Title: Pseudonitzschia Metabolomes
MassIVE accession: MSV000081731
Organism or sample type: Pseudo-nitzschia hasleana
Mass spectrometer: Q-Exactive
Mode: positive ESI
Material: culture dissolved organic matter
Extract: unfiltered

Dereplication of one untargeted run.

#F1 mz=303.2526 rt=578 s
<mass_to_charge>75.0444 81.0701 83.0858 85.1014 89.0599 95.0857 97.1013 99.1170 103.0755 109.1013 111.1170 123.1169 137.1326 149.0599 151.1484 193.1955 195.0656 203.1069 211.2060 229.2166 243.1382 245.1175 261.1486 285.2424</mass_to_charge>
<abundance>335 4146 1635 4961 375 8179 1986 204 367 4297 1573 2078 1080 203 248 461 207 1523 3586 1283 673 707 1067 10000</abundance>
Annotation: Tentative: MG 14:0 (C17H34O4, [M+H]+).
Peak formulas, by exact mass: 75.0444 C3H7O2+ | 81.0701 C6H9+ | 83.0858 C6H11+ | 85.1014 C6H13+ | 95.0857 C7H11+ | 97.1013 C7H13+ | 99.1170 C7H15+ | 103.0755 C5H11O2+ | 109.1013 C8H13+ | 111.1170 C8H15+ | 123.1169 C9H15+ | 137.1326 C10H17+ | 151.1484 C11H19+ | 193.1955 C14H25+ | 211.2060 C14H27O+ | 229.2166 C14H29O2+ | 285.2424 C17H33O3+

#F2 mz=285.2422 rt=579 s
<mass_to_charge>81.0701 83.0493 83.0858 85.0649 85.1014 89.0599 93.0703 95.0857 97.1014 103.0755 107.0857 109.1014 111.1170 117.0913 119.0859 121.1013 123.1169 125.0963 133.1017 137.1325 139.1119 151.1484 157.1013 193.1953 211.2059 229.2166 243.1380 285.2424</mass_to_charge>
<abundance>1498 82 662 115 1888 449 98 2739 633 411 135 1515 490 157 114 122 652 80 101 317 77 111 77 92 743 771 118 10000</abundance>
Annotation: Composition C17H33O3+; not identified further. (p = 1.00) Possibly an in-source product of F1.
Peak formulas, by exact mass: 81.0701 C6H9+ | 83.0858 C6H11+ | 85.0649 C5H9O+ | 85.1014 C6H13+ | 95.0857 C7H11+ | 97.1014 C7H13+ | 103.0755 C5H11O2+ | 107.0857 C8H11+ | 109.1014 C8H13+ | 111.1170 C8H15+ | 117.0913 C6H13O2+ | 119.0859 C9H11+ | 121.1013 C9H13+ | 123.1169 C9H15+ | 137.1325 C10H17+ | 151.1484 C11H19+ | 211.2059 C14H27O+ | 229.2166 C14H29O2+ | 285.2424 C17H33O3+ precursor

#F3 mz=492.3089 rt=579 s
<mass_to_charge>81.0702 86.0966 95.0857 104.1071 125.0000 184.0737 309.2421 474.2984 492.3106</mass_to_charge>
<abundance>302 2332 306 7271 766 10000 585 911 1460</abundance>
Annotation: lysophosphatidylcholine; LPC 16:2; C24H46NO7P; [M+H]+.
Peak formulas, by exact mass: 86.0966 C5H12N+ | 104.1071 C5H14NO+ | 125.0000 C2H6O4P+ | 184.0737 C5H15NO4P+ | 309.2421 C19H33O3+ | 474.2984 C24H45NO6P+ | 492.3106 C24H47NO7P+ precursor

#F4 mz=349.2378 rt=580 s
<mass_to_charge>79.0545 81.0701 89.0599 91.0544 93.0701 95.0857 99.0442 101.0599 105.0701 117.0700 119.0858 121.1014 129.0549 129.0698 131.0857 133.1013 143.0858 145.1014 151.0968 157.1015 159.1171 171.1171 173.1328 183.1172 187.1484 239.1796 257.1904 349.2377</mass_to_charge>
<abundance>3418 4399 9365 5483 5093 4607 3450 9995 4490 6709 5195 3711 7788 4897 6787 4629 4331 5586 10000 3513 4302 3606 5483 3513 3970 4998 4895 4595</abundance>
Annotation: Composition C21H33O4+; not identified further. (p = 1.00).
Peak formulas, by exact mass: 79.0545 C6H7+ | 81.0701 C6H9+ | 91.0544 C7H7+ | 93.0701 C7H9+ | 95.0857 C7H11+ | 99.0442 C5H7O2+ | 101.0599 C5H9O2+ | 105.0701 C8H9+ | 117.0700 C9H9+ | 119.0858 C9H11+ | 121.1014 C9H13+ | 129.0549 C6H9O3+ | 129.0698 C10H9+ | 131.0857 C10H11+ | 133.1013 C10H13+ | 143.0858 C11H11+ | 145.1014 C11H13+ | 151.0968 C6H15O4+ | 157.1015 C12H13+ | 159.1171 C12H15+ | 171.1171 C13H15+ | 173.1328 C13H17+ | 183.1172 C14H15+ | 187.1484 C14H19+ | 239.1796 C18H23+ | 257.1904 C18H25O+ | 349.2377 C21H33O4+ precursor

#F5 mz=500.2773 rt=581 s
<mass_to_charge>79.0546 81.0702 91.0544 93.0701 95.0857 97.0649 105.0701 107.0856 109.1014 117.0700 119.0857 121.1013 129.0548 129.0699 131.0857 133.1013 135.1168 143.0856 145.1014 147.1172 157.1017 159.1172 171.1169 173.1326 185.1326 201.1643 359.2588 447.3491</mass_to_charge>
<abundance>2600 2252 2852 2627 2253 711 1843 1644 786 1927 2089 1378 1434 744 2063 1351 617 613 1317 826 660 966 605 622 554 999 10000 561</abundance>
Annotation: LPE 20:5, C25H42NO7P, [M+H]+; lysophosphatidylethanolamine by its class-specific fragments.
Peak formulas, by exact mass: 79.0546 C6H7+ | 81.0702 C6H9+ | 91.0544 C7H7+ | 93.0701 C7H9+ | 95.0857 C7H11+ | 97.0649 C6H9O+ | 105.0701 C8H9+ | 107.0856 C8H11+ | 109.1014 C8H13+ | 117.0700 C9H9+ | 119.0857 C9H11+ | 121.1013 C9H13+ | 129.0548 C6H9O3+ | 129.0699 C10H9+ | 131.0857 C10H11+ | 133.1013 C10H13+ | 135.1168 C10H15+ | 143.0856 C11H11+ | 145.1014 C11H13+ | 147.1172 C11H15+ | 157.1017 C12H13+ | 159.1172 C12H15+ | 171.1169 C13H15+ | 173.1326 C13H17+ | 185.1326 C14H17+ | 201.1643 C15H21+ | 359.2588 C23H35O3+
